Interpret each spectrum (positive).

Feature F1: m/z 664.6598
264.2693=12 C18H34N+
266.2852=8 C18H36N+
278.2851=49 C19H36N+
292.3010=9 C20H38N+
296.2957=12 C19H38NO+
616.6402=6 C42H82NO+
628.6396=23 C43H82NO+
646.6478=100 C43H84NO2+
664.6589=25 precursor
Interpretation: The ion is C43H86NO3+. Likely class: Sphingolipids. (p = 1.00). Elutes at 546 s.

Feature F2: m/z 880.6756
184.0735=10 C5H15NO4P+
453.4322=7 C29H57O3+
547.4686=10
549.4871=28 C35H65O4+
563.4725=9
573.4878=16 C37H65O4+
575.4976=8
577.5181=17 C37H69O4+
589.4829=13 C37H65O5+
591.5030=7 C37H67O5+
686.6408=100
739.6587=70 C49H87O4+
829.7275=17
845.7144=6
Interpretation: Formula only (level 4): ion C51H95NO8P+; adduct uncertain. Elutes at 547 s.

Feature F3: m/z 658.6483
252.2684=1 C17H34N+
264.2686=14 C18H34N+
280.3013=2 C19H38N+
282.2796=3 C18H36NO+
290.2841=2 C20H36N+
292.2993=19 C20H38N+
310.3107=3 C20H40NO+
387.3597=3
623.5858=6
628.6321=2
640.6375=9 C44H82NO+
658.6485=100 precursor
Interpretation: The ion is C44H84NO2+. Likely class: Sphingolipids. (p = 1.00). Elutes at 538 s.

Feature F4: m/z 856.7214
184.0729=19 C9H12O4+•
195.0359=61
292.2994=9 C20H38N+
646.6461=6
658.6482=32 C44H84NO2+
660.6651=4 C44H86NO2+
676.6578=36 C44H86NO3+
715.6509=20
761.5002=5
838.7101=100 C50H96NO8+
Interpretation: Lipid HexCer 44:1;O3 (C50H97NO9, [M+H]+); chains and positions are not fixed. (p = 0.94). Elutes at 524 s.

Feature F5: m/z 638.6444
270.2785=5 C17H36NO+
284.2938=5 C18H38NO+
339.2888=35 C21H39O3+
354.3730=4 C23H48NO+
368.3887=3 C24H50NO+
602.6208=5 C41H80NO+
603.5328=31
620.6321=81 C41H82NO2+
638.6425=100 precursor
Interpretation: The ion is C41H84NO3+. Likely class: Sphingolipids. (p = 0.99). Elutes at 536 s.

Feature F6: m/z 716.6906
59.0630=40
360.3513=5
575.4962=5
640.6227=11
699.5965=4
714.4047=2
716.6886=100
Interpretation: Not annotated. Elutes at 557 s.

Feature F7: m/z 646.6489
264.2691=20 C18H34N+
278.2853=24 C19H36N+
292.3004=6 C20H38N+
452.5191=91 C31H66N+
628.6368=13 C43H82NO+
646.6479=100 precursor
Interpretation: The ion is C43H84NO2+. Likely class: Sphingolipids. (p = 0.92). Elutes at 548 s.

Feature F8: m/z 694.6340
311.2596=14 C19H35O3+
339.2910=35 C21H39O3+
395.3532=38 C25H47O3+
423.3844=25 C27H51O3+
659.5961=100 C43H79O4+
677.6087=11 C43H81O5+
694.6324=21 precursor
Interpretation: Lipid: DG 40:2 (C43H80O5, [M+NH4]+). Elutes at 542 s.

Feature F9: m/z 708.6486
311.2573=13 C19H35O3+
325.2726=9 C20H37O3+
339.2899=15 C21H39O3+
409.3696=16 C26H49O3+
423.3823=13 C27H51O3+
437.3984=22 C28H53O3+
673.6119=100 C44H81O4+
691.6221=9 C44H83O5+
708.6462=63 precursor
Interpretation: Best ion formula, uncertain: C44H86NO5+. Elutes at 554 s.

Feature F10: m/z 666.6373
252.2672=8
264.2678=32 C18H34N+
282.2782=5 C18H36NO+
339.2888=22 C21H39O3+
341.3045=15 C21H41O3+
365.3061=6 C23H41O3+
367.3193=20 C23H43O3+
369.3346=8 C23H45O3+
618.6111=12
630.6160=33 C42H80NO2+
631.5633=79
648.6274=100 C42H82NO3+
649.5741=6
Interpretation: Lipid Cer 42:1;O3 (C42H83NO4, [M+H]+); chains and positions are not fixed. (p = 0.94). Elutes at 526 s.

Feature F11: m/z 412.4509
217.0178=2
218.0209=2
232.9802=1
282.3161=13 C19H40N+
283.3222=2
284.3321=5 C19H42N+
293.0049=2
300.3262=16 C19H42NO+
324.3274=1
368.4211=1
412.4514=100 precursor
Interpretation: Likely formula C27H58NO ([M]+, ion C27H58NO+). Likely class: Organonitrogen compounds. (p = 0.90). Elutes at 551 s.

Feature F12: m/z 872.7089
116.9684=1
184.0737=13 C5H15NO4P+
195.0364=13
660.6635=1 C44H86NO2+
855.7400=1
869.9080=1
872.7092=100 precursor
Interpretation: phosphatidylcholine; PC 42:1; C50H98NO8P; [M+H]+. Elutes at 558 s.

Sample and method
Sample origin: Homo sapiens
This injection: strain: HepG2; material: cultured liver cells; method: positive mode QTOF
Study: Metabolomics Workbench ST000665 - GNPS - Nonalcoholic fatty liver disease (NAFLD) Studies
